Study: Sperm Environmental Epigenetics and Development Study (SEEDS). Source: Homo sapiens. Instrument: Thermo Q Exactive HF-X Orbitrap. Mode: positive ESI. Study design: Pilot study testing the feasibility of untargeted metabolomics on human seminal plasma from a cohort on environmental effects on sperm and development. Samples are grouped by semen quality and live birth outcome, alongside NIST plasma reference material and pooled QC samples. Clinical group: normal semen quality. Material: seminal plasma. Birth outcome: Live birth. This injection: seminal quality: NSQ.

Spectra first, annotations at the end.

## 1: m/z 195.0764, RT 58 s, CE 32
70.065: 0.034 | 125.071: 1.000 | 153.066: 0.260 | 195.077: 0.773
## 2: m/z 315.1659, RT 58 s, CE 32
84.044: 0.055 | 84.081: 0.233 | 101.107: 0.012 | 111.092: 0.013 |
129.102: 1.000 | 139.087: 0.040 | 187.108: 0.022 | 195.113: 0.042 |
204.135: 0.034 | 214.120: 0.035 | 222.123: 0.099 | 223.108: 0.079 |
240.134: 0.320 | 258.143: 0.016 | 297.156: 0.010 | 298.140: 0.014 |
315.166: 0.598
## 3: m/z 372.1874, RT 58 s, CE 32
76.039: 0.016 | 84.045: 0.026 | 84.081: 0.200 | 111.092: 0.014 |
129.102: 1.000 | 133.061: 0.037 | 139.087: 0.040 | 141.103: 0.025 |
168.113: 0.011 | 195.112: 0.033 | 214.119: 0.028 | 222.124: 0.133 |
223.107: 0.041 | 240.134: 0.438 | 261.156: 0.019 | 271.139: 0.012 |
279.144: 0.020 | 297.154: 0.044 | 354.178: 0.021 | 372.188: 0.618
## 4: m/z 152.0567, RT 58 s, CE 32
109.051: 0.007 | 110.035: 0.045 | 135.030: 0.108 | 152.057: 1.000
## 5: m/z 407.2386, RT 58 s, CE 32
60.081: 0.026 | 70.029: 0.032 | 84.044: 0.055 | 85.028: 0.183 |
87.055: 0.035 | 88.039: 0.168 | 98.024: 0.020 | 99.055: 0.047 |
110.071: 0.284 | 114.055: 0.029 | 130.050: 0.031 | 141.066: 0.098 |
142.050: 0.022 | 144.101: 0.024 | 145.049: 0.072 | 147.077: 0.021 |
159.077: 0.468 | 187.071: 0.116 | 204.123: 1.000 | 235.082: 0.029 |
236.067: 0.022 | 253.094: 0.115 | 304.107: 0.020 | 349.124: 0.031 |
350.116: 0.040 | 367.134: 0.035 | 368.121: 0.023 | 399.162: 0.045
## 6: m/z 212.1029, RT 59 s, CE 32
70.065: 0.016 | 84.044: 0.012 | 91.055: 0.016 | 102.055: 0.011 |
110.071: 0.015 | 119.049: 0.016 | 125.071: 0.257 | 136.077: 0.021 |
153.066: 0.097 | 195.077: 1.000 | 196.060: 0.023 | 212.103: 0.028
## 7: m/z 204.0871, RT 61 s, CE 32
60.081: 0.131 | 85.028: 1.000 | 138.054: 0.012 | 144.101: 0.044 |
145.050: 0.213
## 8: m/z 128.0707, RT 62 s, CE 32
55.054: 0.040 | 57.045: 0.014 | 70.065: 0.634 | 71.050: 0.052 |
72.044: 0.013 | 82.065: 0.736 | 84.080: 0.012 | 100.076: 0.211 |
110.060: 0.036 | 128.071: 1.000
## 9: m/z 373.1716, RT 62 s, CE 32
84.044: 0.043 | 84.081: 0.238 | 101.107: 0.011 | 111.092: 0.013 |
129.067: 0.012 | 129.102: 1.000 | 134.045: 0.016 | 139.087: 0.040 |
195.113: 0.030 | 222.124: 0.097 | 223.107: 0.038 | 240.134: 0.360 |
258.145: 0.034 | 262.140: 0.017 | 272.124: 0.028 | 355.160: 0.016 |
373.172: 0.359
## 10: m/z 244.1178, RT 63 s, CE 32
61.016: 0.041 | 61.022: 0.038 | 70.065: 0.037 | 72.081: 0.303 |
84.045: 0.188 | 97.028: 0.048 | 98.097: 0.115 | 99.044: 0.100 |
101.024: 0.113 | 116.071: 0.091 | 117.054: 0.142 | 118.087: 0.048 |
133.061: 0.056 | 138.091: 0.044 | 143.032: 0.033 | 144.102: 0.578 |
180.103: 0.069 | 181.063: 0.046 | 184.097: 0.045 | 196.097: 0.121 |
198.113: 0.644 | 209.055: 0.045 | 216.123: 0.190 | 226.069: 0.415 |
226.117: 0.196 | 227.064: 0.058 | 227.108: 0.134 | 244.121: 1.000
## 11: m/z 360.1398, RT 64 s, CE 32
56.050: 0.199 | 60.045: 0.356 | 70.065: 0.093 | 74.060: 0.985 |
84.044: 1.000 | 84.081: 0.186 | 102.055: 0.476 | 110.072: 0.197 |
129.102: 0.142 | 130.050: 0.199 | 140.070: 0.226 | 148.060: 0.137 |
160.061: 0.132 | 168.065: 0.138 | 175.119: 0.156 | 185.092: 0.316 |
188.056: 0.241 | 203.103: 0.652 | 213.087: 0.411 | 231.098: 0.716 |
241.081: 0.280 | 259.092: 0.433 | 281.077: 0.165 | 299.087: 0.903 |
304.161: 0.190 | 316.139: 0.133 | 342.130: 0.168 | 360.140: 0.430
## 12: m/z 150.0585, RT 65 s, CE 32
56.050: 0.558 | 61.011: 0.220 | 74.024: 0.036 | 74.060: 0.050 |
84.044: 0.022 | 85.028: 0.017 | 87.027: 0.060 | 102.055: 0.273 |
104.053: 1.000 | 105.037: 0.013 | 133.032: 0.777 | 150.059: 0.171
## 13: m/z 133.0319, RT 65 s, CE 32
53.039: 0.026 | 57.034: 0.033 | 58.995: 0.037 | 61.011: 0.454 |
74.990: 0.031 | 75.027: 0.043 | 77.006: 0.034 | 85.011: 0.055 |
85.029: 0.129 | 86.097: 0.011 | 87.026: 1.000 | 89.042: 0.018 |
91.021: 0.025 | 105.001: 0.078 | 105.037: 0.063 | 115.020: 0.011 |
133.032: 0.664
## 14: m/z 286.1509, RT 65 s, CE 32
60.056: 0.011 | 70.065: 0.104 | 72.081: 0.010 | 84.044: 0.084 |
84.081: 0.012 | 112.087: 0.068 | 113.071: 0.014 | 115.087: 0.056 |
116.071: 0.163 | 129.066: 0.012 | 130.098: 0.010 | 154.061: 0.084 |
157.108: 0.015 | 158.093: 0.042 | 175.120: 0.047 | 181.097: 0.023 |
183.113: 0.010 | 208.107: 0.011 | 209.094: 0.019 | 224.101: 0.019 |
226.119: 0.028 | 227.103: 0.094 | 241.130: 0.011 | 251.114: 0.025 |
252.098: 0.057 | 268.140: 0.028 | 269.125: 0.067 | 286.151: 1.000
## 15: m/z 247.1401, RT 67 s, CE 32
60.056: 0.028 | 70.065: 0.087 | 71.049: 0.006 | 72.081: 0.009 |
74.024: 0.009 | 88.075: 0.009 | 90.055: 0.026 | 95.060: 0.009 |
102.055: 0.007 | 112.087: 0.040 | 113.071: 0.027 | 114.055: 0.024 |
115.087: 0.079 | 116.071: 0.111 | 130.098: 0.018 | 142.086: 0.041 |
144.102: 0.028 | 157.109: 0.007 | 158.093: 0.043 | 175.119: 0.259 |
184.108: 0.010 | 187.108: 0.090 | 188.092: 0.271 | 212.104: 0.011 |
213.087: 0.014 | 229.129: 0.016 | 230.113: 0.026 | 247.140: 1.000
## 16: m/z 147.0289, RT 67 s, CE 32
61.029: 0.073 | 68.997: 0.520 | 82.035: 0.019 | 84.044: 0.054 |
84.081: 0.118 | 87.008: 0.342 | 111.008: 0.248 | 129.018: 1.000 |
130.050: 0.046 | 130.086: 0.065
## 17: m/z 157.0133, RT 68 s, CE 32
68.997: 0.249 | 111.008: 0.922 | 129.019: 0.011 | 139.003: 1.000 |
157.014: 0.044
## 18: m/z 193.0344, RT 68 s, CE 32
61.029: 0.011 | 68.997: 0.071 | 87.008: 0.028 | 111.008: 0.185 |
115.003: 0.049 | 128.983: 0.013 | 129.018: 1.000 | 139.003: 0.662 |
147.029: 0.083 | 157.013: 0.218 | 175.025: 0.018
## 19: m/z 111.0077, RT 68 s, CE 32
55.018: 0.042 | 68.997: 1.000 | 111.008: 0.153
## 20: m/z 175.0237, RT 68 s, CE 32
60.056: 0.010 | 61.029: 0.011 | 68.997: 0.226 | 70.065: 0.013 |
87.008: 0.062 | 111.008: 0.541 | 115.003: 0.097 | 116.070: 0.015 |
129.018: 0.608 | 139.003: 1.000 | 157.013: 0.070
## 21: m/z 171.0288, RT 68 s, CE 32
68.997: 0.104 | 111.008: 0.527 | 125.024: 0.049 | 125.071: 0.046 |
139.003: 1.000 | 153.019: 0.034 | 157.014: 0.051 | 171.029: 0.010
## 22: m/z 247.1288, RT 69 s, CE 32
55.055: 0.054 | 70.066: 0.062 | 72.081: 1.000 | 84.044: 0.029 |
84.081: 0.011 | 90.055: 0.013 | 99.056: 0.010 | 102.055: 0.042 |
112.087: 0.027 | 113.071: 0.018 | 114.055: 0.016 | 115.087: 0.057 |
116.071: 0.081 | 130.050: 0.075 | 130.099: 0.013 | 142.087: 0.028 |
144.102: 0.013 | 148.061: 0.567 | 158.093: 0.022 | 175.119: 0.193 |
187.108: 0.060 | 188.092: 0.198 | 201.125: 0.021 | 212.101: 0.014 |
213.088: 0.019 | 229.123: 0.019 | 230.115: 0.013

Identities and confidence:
1 (195.0764): The ion is C9H11N2O3+. May be an in-source fragment.
Peak formulas, by exact mass: 125.071 = C6H9N2O+; 153.066 = C7H9N2O2+; 195.077 = C9H11N2O3+ precursor
2 (315.1659): The ion is C13H23N4O5+.
Peak formulas, by exact mass: 84.044 = C4H6NO+; 84.081 = C5H10N+; 129.102 = C6H13N2O+; 195.113 = C10H15N2O2+; 222.123 = C11H16N3O2+; 223.108 = C11H15N2O3+; 240.134 = C11H18N3O3+; 315.166 = C13H23N4O5+ precursor
3 (372.1874): C15H26N5O6+; most likely C15H25N5O6 as [M+H]+. No structure assigned. Confidence 0.97.
Peak formulas, by exact mass: 84.081 = C5H10N+; 129.102 = C6H13N2O+; 139.087 = C7H11N2O+; 222.124 = C11H16N3O2+; 223.107 = C11H15N2O3+; 240.134 = C11H18N3O3+; 372.188 = C15H26N5O6+ precursor
Chance of each structure for C15H25N5O6 [M+H]+: NCCCCC(NC(=O)C1CCC(=O)N1)C(=O)NCC(=O)NCC(=O)O (in silico) (20%); none of these (80%)
4 (152.0567): The ion is C5H6N5O+. Likely class: Imidazopyrimidines. Confidence 1.00.
Peak formulas, by exact mass: 109.051 = C4H5N4+; 110.035 = C4H4N3O+; 135.030 = C5H3N4O+; 152.057 = C5H6N5O+ precursor
5 (407.2386): The ion is C18H35N2O8+. Confidence 0.97.
Peak formulas, by exact mass: 84.044 = C4H6NO+; 85.028 = C4H5O2+; 88.039 = C3H6NO2+; 99.055 = C4H7N2O+; 141.066 = C6H9N2O2+; 145.049 = C6H9O4+; 159.077 = C6H11N2O3+; 187.071 = C7H11N2O4+; 204.123 = C9H18NO4+
6 (212.1029): The ion is C9H14N3O3+.
Peak formulas, by exact mass: 125.071 = C6H9N2O+; 153.066 = C7H9N2O2+; 195.077 = C9H11N2O3+; 212.103 = C9H14N3O3+ precursor
7 (204.0871): The ion is C8H14NO5+. Confidence 0.92.
Peak formulas, by exact mass: 60.081 = C3H10N+; 85.028 = C4H5O2+; 145.050 = C6H9O4+
8 (128.0707): The ion is C6H10NO2+. Confidence 0.99.
Peak formulas, by exact mass: 55.054 = C4H7+; 70.065 = C4H8N+; 71.050 = C4H7O+; 82.065 = C5H8N+; 100.076 = C5H10NO+; 110.060 = C6H8NO+; 128.071 = C6H10NO2+ precursor
9 (373.1716): The ion is C15H25N4O7+.
Peak formulas, by exact mass: 84.044 = C4H6NO+; 84.081 = C5H10N+; 129.102 = C6H13N2O+; 139.087 = C7H11N2O+; 222.124 = C11H16N3O2+; 240.134 = C11H18N3O3+; 373.172 = C15H25N4O7+ precursor
Chance of each structure: Glu-Lys-Asp, NCCCCC(NC(=O)C(N)CCC(=O)O)C(=O)NC(CC(=O)O)C(=O)O as [M+H-H2O]+ (18%); NCCCCC(NC(=O)C1CCC(=O)N1)C(=O)NC(CC(=O)O)C(=O)O as [M+H]+ (in silico) (5%); none of these (77%)
10 (244.1178): The ion is C11H18NO5+. May be an in-source fragment. Confidence 0.98.
Peak formulas, by exact mass: 70.065 = C4H8N+; 72.081 = C4H10N+; 84.045 = C4H6NO+; 97.028 = C5H5O2+; 98.097 = C6H12N+; 99.044 = C5H7O2+; 101.024 = C4H5O3+; 116.071 = C5H10NO2+; 117.054 = C5H9O3+; 118.087 = C5H12NO2+; 138.091 = C8H12NO+; 144.102 = C7H14NO2+; 180.103 = C10H14NO2+; 184.097 = C9H14NO3+; 196.097 = C10H14NO3+; 198.113 = C10H16NO3+; 216.123 = C10H18NO4+
11 (360.1398): The ion is C14H22N3O8+.
Peak formulas, by exact mass: 56.050 = C3H6N+; 60.045 = C2H6NO+; 70.065 = C4H8N+; 74.060 = C3H8NO+; 84.044 = C4H6NO+; 84.081 = C5H10N+; 102.055 = C4H8NO2+; 110.072 = C5H8N3+; 129.102 = C6H13N2O+; 130.050 = C5H8NO3+; 140.070 = C7H10NO2+; 148.060 = C5H10NO4+; 160.061 = C6H10NO4+; 168.065 = C8H10NO3+; 185.092 = C8H13N2O3+; 188.056 = C7H10NO5+; 203.103 = C8H15N2O4+; 213.087 = C9H13N2O4+; 231.098 = C9H15N2O5+; 241.081 = C10H13N2O5+; 259.092 = C10H15N2O6+; 281.077 = C12H13N2O6+; 299.087 = C12H15N2O7+; 342.130 = C14H20N3O7+; 360.140 = C14H22N3O8+ precursor
12 (150.0585): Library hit: Methionine; C5H11NO2S; [M+H]+; CSCCC(N)C(=O)O.
Peak formulas, by exact mass: 56.050 = C3H6N+; 61.011 = C2H5S+; 74.024 = C2H4NO2+; 74.060 = C3H8NO+; 84.044 = C4H6NO+; 85.028 = C4H5O2+; 87.027 = C4H7S+; 102.055 = C4H8NO2+; 104.053 = C4H10NS+; 105.037 = C4H9OS+; 133.032 = C5H9O2S+; 150.059 = C5H12NO2S+ precursor
13 (133.0319): The ion is C5H9O2S+.
Peak formulas, by exact mass: 61.011 = C2H5S+; 75.027 = C3H7S+; 85.011 = C4H5S+; 85.029 = C4H5O2+; 87.026 = C4H7S+; 105.001 = C3H5O2S+; 105.037 = C4H9OS+; 133.032 = C5H9O2S+ precursor
14 (286.1509): The ion is C11H20N5O4+.
Peak formulas, by exact mass: 70.065 = C4H8N+; 72.081 = C4H10N+; 84.044 = C4H6NO+; 84.081 = C5H10N+; 112.087 = C5H10N3+; 113.071 = C5H9N2O+; 115.087 = C5H11N2O+; 116.071 = C5H10NO2+; 129.066 = C5H9N2O2+; 130.098 = C5H12N3O+; 154.061 = C6H8N3O2+; 157.108 = C6H13N4O+; 158.093 = C6H12N3O2+; 175.120 = C6H15N4O2+; 181.097 = C9H13N2O2+; 183.113 = C9H15N2O2+; 208.107 = C10H14N3O2+; 226.119 = C10H16N3O3+; 227.103 = C10H15N2O4+; 241.130 = C10H17N4O3+; 251.114 = C11H15N4O3+; 268.140 = C11H18N5O3+; 269.125 = C11H17N4O4+; 286.151 = C11H20N5O4+ precursor
15 (247.1401): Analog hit: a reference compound | CCC(=O)NC(CCCN=C(N)N)C(=O)O | [M+H]+ | delta +15.9949 | +O. Likely C9H18N4O4, observed as [M+H]+. Suggests an extra oxygen (hydroxylated or oxidized form).
Peak formulas, by exact mass: 70.065 = C4H8N+; 71.049 = C4H7O+; 72.081 = C4H10N+; 74.024 = C2H4NO2+; 88.075 = C4H10NO+; 90.055 = C3H8NO2+; 95.060 = C5H7N2+; 102.055 = C4H8NO2+; 112.087 = C5H10N3+; 113.071 = C5H9N2O+; 115.087 = C5H11N2O+; 116.071 = C5H10NO2+; 130.098 = C5H12N3O+; 142.086 = C7H12NO2+; 144.102 = C7H14NO2+; 157.109 = C6H13N4O+; 158.093 = C6H12N3O2+; 175.119 = C6H15N4O2+; 184.108 = C8H14N3O2+; 187.108 = C8H15N2O3+; 188.092 = C8H14NO4+; 212.104 = C9H14N3O3+; 229.129 = C9H17N4O3+; 230.113 = C9H16N3O4+; 247.140 = C9H19N4O4+ precursor
16 (147.0289): Level 4: C5H7O5+.
Peak formulas, by exact mass: 61.029 = C2H5O2+; 68.997 = C3HO2+; 87.008 = C3H3O3+; 111.008 = C5H3O3+; 129.018 = C5H5O4+
17 (157.0133): The ion is C6H5O5+. May be an in-source fragment.
Peak formulas, by exact mass: 68.997 = C3HO2+; 111.008 = C5H3O3+; 157.014 = C6H5O5+ precursor
18 (193.0344): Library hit: Citric acid; C6H8O7; [M+H]+; O=C(O)CC(O)(CC(=O)O)C(=O)O.
Peak formulas, by exact mass: 68.997 = C3HO2+; 87.008 = C3H3O3+; 111.008 = C5H3O3+; 115.003 = C4H3O4+; 129.018 = C5H5O4+; 147.029 = C5H7O5+; 157.013 = C6H5O5+
19 (111.0077): The ion is C5H3O3+.
Peak formulas, by exact mass: 55.018 = C3H3O+; 68.997 = C3HO2+; 111.008 = C5H3O3+ precursor
20 (175.0237): The ion is C6H7O6+.
Peak formulas, by exact mass: 68.997 = C3HO2+; 87.008 = C3H3O3+; 111.008 = C5H3O3+; 115.003 = C4H3O4+; 129.018 = C5H5O4+; 157.013 = C6H5O5+
21 (171.0288): The ion is C7H7O5+.
Peak formulas, by exact mass: 68.997 = C3HO2+; 111.008 = C5H3O3+; 125.024 = C6H5O3+; 157.014 = C6H5O5+; 171.029 = C7H7O5+ precursor
22 (247.1288): Formula C10H18N2O5, ion [M+H]+. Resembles Val-Glu (CC(C)C(N)C(=O)NC(CCC(=O)O)C(=O)O) but not peak for peak; possibly an isomer.
Peak formulas, by exact mass: 55.055 = C4H7+; 72.081 = C4H10N+; 84.044 = C4H6NO+; 102.055 = C4H8NO2+; 130.050 = C5H8NO3+; 148.061 = C5H10NO4+
